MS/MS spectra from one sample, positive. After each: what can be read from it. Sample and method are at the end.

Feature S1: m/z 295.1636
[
157.0500|68
158.0534|8
179.1161|32 C8H16N2NaO+
180.1001|16 C8H15NNaO2+
193.1322|22 C9H18N2NaO+
194.1161|8 C9H17NNaO2+
225.1219|18 C9H18N2NaO3+ (C4H6O lost)
239.1373|4 C10H20N2NaO3+ (C3H4O lost)
295.1637|100 C13H24N2NaO4+ precursor
]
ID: C13H24N2NaO4+; most likely C13H24N2O4 as [M+Na]+. No structure assigned. Likely class: Carboxylic acids and derivatives. Confidence 0.96. RT 1.5 min.

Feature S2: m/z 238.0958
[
120.0813|100 C8H10N+
121.0848|5
166.0863|9
192.1025|25
238.0959|33 C12H13N3NaO+ precursor
]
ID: C12H13N3NaO+; most likely C12H13N3O as [M+Na]+. No structure assigned. This ion alone may not settle the call. Confidence 0.93. RT 6.9 min.

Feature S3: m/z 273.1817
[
70.0662|11 C4H8N+
84.0817|100 C5H10N+
85.0850|4
129.1028|10 C6H13N2O+
130.0867|4 C6H12NO2+
140.1074|66 C8H14NO+
154.1230|51 C9H16NO+
155.1262|4
156.1024|5 C8H14NO2+
157.1340|5 C8H17N2O+
203.1397|23 C9H19N2O3+ (C4H6O lost)
217.1554|10 C10H21N2O3+ (C3H4O lost)
]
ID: C13H25N2O4+; most likely C13H24N2O4 as [M+H]+. No structure assigned. Confidence 0.98. RT 1.5 min.
Chance of each structure for C13H24N2O4 [M+H]+: CCCC(=O)NCCCCC(NC(=O)CC)C(=O)O (in silico) (0.11); CCCC(=O)NC(CCCCNC(=O)CC)C(=O)O (in silico) (0.07); other (0.82)

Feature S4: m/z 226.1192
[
58.0662|16 C3H8N+
70.0662|8 C4H8N+
71.0501|4 C4H7O+
84.0817|23 C5H10N+
110.0719|100 C5H8N3+
111.0752|7
113.0100|4
113.0214|5
114.1031|5 C5H12N3+
115.0872|5 C5H11N2O+
123.1173|13 C9H15+
126.0919|11 C7H12NO+
140.1073|7 C8H14NO+ (C2H2N2O2 lost)
154.1230|20 C9H16NO+ (CN2O2 lost)
156.0772|99 C6H10N3O2+ (C4H6O lost)
157.0805|8
170.0930|7 C7H12N3O2+ (C3H4O lost)
180.1136|25 C9H14N3O+ (CH2O2 lost)
183.9523|13
210.1861|7
226.1192|14 C10H16N3O3+ precursor
]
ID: C10H16N3O3+; most likely C10H15N3O3 as [M+H]+. No structure assigned. Confidence 0.99. RT 1.5 min.

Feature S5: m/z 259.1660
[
70.0662|24 C4H8N+
84.0817|100 C5H10N+
85.0851|5
100.0765|9 C5H10NO+
115.0872|8 C5H11N2O+
126.0919|95 C7H12NO+
129.1027|11 C6H13N2O+
140.1074|57 C8H14NO+
141.1106|4
143.1182|5 C7H15N2O+
154.1230|41 C9H16NO+
156.1023|7 C8H14NO2+
171.1132|4 C8H15N2O2+ (C4H8O2 lost)
189.1240|26 C8H17N2O3+ (C4H6O lost)
203.1398|12 C9H19N2O3+ (C3H4O lost)
217.1555|5 C10H21N2O3+ (C2H2O lost)
]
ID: C12H23N2O4+; most likely C12H22N2O4 as [M+H]+. No structure assigned. Likely class: Carboxylic acids and derivatives. Confidence 0.95. RT 1.5 min.
Chance of each structure for C12H22N2O4 [M+H]+: CCCC(=O)NCCCCC(NC(C)=O)C(=O)O (in silico) (0.12); CCCC(=O)NC(CCCCNC(C)=O)C(=O)O (in silico) (0.07); other (0.81)

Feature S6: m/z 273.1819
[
84.0817|100 C5H10N+
85.0850|5
129.1029|7 C6H13N2O+
140.1074|62 C8H14NO+
141.1106|6
154.1230|61 C9H16NO+
155.1264|6
157.1338|5 C8H17N2O+
203.1398|23 C9H19N2O3+ (C4H6O lost)
217.1554|13 C10H21N2O3+ (C3H4O lost)
]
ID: C13H25N2O4+; most likely C13H24N2O4 as [M+H]+. No structure assigned. Confidence 0.99. RT 6.6 min.
Chance of each structure for C13H24N2O4 [M+H]+: CCCC(=O)NCCCCC(NC(=O)CC)C(=O)O (in silico) (0.11); CCCC(=O)NC(CCCCNC(=O)CC)C(=O)O (in silico) (0.07); other (0.82)

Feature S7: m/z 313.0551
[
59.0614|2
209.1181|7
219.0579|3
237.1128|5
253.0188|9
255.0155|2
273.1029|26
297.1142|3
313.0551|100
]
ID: Unassigned. RT 9.5 min.

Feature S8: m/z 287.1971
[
84.0817|95 C5H10N+
129.1028|9 C6H13N2O+
130.0870|5 C6H12NO2+
143.9942|5
154.1232|100 C9H16NO+
155.1264|10
171.1496|6 C9H19N2O+
193.9528|6
217.1555|29 C10H21N2O3+ (C4H6O lost)
]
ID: C14H27N2O4+; most likely C14H26N2O4 as [M+H]+. No structure assigned. Confidence 0.99. RT 6.8 min.

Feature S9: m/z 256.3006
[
57.0708|1 C4H9+
58.0663|1 C3H8N+
60.0818|2 C3H10N+
256.3005|100 C17H38N+ precursor
]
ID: [M]+ of C17H38N: Trimethyltetradecylammonium, CCCCCCCCCCCCCC[N+](C)(C)C, or an isomer much like it. Confidence 0.94. RT 10.9 min.
Chance of each structure for C17H38N [M]+: Trimethyltetradecylammonium, CCCCCCCCCCCCCC[N+](C)(C)C (0.94); other (0.06)

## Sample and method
Source: Homo sapiens
Instrument: Q Exactive
Sample metadata: material: cultured cells; treatment: Butyrate; time: 24 h
Project: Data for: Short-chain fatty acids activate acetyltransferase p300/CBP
